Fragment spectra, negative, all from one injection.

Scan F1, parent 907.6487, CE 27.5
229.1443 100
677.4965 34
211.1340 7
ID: No annotation.

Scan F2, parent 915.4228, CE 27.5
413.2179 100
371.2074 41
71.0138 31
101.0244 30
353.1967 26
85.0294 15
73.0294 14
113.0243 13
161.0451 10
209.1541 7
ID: Composition C44H67O20-; not identified further. Estimated probability 0.92.
Fragment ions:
71.0138 = C3H3O2-
73.0294 = C3H5O2-
85.0294 = C4H5O2-
101.0244 = C4H5O3-
113.0243 = C5H5O3-
161.0451 = C6H9O5-
209.1541 = C13H21O2-
353.1967 = C19H29O6-
371.2074 = C19H31O7-
413.2179 = C21H33O8-

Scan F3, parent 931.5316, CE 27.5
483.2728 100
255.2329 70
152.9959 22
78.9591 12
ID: No annotation.

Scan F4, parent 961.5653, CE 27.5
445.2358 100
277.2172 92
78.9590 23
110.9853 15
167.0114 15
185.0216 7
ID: Not annotated.

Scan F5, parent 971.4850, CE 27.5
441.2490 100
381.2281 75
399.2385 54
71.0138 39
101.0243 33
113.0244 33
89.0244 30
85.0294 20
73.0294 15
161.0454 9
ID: Composition C48H75O20-; not identified further. Estimated probability 0.93.
Fragment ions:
71.0138 = C3H3O2-
73.0294 = C3H5O2-
85.0294 = C4H5O2-
89.0244 = C3H5O3-
101.0243 = C4H5O3-
113.0244 = C5H5O3-
161.0454 = C6H9O5-
381.2281 = C21H33O6-
399.2385 = C21H35O7-
441.2490 = C23H37O8-

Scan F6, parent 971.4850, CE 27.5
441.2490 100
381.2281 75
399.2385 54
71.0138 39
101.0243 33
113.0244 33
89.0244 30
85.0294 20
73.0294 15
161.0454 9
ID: Composition C48H75O20-; not identified further. Estimated probability 0.93.
Fragment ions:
71.0138 = C3H3O2-
73.0294 = C3H5O2-
85.0294 = C4H5O2-
89.0244 = C3H5O3-
101.0243 = C4H5O3-
113.0244 = C5H5O3-
161.0454 = C6H9O5-
381.2281 = C21H33O6-
399.2385 = C21H35O7-
441.2490 = C23H37O8-

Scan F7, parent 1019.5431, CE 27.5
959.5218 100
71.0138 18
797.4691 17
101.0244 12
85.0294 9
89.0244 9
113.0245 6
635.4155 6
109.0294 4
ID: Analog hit: 26-(Hexopyranosyloxy)-1,21-dihydroxy-9,19-cyclolanost-24-en-3-yl hexopyranoside | CC(=CCCC(CO)C1CCC2(C)C3CCC4C(C)(C)C(OC5OC(CO)C(O)C(O)C5O)CC(O)C45CC35CCC12C)COC1OC(CO)C(O)C(O)C1O | [M+CH3COO]- | delta +162.0528 | +C6H10O5. So [M+CH3COO]- of C48H80O19. The formula is firmer than the structure. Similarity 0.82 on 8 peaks.
Fragment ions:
85.0294 = C4H5O2-
89.0244 = C3H5O3-
101.0244 = C4H5O3-
113.0245 = C5H5O3-
635.4155 = C36H59O9-
797.4691 = C42H69O14-
959.5218 = C48H79O19-

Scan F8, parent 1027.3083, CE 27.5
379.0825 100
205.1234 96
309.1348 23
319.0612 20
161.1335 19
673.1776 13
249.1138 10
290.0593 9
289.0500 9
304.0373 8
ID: Not annotated.

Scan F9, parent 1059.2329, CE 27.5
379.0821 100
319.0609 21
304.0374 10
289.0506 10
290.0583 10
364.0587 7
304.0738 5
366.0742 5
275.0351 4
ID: Unknown.

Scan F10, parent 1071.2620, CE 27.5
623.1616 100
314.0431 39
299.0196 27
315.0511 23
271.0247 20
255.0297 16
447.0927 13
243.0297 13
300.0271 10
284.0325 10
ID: No annotation.

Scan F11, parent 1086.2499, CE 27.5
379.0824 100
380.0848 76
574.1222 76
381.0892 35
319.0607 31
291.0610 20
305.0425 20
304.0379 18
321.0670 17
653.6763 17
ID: No confident match or formula.

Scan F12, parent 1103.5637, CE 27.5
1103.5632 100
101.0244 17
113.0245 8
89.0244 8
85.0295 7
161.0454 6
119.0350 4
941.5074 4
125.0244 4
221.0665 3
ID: Composition C54H87O23-; not identified further. Estimated probability 1.00.
Fragment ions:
85.0295 = C4H5O2-
89.0244 = C3H5O3-
101.0244 = C4H5O3-
113.0245 = C5H5O3-
119.0350 = C4H7O4-
125.0244 = C6H5O3-
161.0454 = C6H9O5-
221.0665 = C8H13O7-
1103.5632 = C54H87O23- precursor

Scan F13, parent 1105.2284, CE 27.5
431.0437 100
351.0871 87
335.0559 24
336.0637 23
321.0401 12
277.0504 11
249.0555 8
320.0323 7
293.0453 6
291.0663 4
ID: Unknown.

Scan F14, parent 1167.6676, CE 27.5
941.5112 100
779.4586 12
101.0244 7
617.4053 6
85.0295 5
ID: No annotation.

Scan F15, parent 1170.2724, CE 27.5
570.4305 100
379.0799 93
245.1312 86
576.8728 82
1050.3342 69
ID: Unknown.

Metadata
Source given for the study: Rostellularia procumbens
Mass spectrometer: Q Exactive
Project: Reference metabolome of Rostellularia procumbens, several tissues, redundant spectra removed
